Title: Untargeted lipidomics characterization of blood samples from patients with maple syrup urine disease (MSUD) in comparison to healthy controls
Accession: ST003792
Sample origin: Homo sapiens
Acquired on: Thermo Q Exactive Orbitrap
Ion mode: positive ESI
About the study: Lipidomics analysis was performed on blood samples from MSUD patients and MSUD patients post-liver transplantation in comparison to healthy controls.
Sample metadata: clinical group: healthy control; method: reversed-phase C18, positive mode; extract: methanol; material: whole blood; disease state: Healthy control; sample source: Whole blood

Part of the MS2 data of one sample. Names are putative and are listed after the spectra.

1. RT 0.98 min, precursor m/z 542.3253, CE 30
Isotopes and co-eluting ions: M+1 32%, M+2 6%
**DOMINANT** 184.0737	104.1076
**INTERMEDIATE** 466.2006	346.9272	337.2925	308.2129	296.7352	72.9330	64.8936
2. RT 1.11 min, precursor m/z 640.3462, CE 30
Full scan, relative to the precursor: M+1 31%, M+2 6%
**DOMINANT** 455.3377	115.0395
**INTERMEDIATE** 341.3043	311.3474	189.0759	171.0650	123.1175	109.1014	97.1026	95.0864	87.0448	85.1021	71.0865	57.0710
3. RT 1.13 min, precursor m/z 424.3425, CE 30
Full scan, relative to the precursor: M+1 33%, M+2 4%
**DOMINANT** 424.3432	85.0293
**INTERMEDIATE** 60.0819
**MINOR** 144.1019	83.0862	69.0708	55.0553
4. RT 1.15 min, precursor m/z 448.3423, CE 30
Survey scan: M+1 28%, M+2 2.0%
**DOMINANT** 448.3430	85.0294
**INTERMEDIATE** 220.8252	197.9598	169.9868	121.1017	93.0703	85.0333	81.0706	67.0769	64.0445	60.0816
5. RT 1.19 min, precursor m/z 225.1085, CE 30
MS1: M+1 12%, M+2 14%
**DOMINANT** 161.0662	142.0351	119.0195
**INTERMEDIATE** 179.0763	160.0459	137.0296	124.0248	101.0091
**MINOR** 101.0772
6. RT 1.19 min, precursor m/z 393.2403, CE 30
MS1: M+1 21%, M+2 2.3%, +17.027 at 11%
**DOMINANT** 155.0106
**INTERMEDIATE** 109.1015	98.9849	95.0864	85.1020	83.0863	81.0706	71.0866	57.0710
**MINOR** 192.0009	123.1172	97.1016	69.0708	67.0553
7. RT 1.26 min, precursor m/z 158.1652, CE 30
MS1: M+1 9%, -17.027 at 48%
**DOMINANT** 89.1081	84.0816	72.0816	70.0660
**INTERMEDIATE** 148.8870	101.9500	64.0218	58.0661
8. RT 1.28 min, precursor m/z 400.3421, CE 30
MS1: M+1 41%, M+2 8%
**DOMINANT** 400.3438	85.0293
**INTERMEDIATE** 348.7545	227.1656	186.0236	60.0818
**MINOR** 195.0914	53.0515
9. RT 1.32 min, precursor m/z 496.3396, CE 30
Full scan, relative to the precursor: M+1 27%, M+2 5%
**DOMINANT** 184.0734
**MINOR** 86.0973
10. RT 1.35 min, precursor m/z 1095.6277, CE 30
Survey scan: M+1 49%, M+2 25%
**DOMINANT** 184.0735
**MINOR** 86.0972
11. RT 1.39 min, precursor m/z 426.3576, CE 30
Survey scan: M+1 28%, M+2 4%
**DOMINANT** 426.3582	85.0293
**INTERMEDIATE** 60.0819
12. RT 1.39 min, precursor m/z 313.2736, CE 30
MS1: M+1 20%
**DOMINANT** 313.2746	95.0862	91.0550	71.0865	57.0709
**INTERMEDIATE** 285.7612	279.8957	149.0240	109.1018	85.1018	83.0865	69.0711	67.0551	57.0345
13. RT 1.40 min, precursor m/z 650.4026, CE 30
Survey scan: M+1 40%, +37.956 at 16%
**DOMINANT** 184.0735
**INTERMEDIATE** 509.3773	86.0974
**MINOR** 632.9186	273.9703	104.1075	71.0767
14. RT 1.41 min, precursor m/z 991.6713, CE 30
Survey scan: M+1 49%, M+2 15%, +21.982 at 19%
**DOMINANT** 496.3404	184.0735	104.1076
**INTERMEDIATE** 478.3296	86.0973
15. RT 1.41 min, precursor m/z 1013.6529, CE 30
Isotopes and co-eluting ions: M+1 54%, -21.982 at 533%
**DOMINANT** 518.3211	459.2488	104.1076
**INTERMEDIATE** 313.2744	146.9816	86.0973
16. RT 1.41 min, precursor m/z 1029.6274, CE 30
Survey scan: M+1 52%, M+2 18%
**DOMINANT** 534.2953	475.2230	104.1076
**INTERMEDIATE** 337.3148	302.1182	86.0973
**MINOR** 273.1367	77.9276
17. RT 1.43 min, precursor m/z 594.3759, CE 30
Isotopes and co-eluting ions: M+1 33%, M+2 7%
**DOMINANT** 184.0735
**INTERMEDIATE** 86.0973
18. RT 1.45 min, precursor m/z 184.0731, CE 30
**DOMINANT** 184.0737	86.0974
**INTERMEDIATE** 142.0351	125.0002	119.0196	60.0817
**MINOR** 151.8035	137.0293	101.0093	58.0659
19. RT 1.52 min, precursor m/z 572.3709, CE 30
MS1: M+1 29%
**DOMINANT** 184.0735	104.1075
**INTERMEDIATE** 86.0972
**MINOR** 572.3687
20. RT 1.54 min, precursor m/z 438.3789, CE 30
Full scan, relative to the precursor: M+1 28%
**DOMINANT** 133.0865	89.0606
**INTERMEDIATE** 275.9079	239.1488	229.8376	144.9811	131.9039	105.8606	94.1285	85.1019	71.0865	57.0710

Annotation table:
1 (542.3253): lysophosphatidylcholine; LPC 20:5; C28H48NO7P; [M+H]+.
2 (640.3462): Composition C29H55NO12P+; not identified further. Class: Glycerophospholipids.
3 (424.3425): Composition C25H46NO4+; not identified further. Class: Fatty Acyls.
4 (448.3423): Composition C27H46NO4+; not identified further.
5 (225.1085): Not annotated.
6 (393.2403): Fragment formulas: 155.0106 C3H8O5P+, 98.9849 H4O4P+, 95.0864 C7H11+, 81.0706 C6H9+, 71.0866 C5H11+, 57.0710 C4H9+. Composition C19H38O6P+; not identified further. Class: Glycerophospholipids. (p = 1.00).
Candidates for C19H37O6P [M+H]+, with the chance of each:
- 30% CPA(16:0/0:0), CCCCCCCCCCCCCCCC(=O)OCC1COP(=O)(O)O1
- 70% other
7 (158.1652): Ion C8H20N3+, likely [M+H]+ of C8H19N3; structure open. Class: Organonitrogen compounds.
Candidates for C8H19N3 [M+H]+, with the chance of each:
- 15% NCC=CCNCCCCN (in silico)
- 3% CNCCCNCC=CCN (in silico)
- 82% other
8 (400.3421): Composition C23H46NO4+; not identified further. Class: Fatty Acyls.
9 (496.3396): Composition C24H51NO7P+; not identified further. Class: Glycerophospholipids.
10 (1095.6277): No annotation.
11 (426.3576): Composition C25H48NO4+; not identified further. Class: Fatty Acyls.
12 (313.2736): Composition C19H37O3+; not identified further. Possibly formed in the source. (p = 1.00)
13 (650.4026): Composition C32H61NO10P+; not identified further. Class: Glycerophospholipids.
14 (991.6713): Fragments: 104.1076 C5H14NO+, 86.0973 C5H12N+. Composition C48H101N2O14P2+; not identified further. Class: Glycerophospholipids. (p = 0.98)
15 (1013.6529): Composition C48H100N2NaO14P2+; not identified further. Class: Glycerophospholipids. (p = 0.99)
16 (1029.6274): Composition C48H100KN2O14P2+; not identified further. Another ion of the same compound would help confirm this. (p = 0.93)
17 (594.3759): Composition C29H57NO9P+; not identified further. Class: Glycerophospholipids. (p = 1.00)
18 (184.0731): Assigned ions: 125.0002 C2H6O4P+, 86.0974 C5H12N+, 60.0817 C3H10N+, 58.0659 C3H8N+. Composition C5H15NO4P+; not identified further. Possibly formed in the source. (p = 1.00)
19 (572.3709): Fragments are those of a lysophosphatidylcholine. Mass fits LPC 22:4, C30H54NO7P, as [M+H]+.
20 (438.3789): Ion C23H52NO6+, likely [M+NH4]+ of C23H48O6; structure open. Class: Organooxygen compounds.
Candidates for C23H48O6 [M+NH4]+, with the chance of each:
- 28% 2-[2-[2-[2-(2-tridecoxyethoxy)ethoxy]ethoxy]ethoxy]ethanol, CCCCCCCCCCCCCOCCOCCOCCOCCOCCO
- 72% other
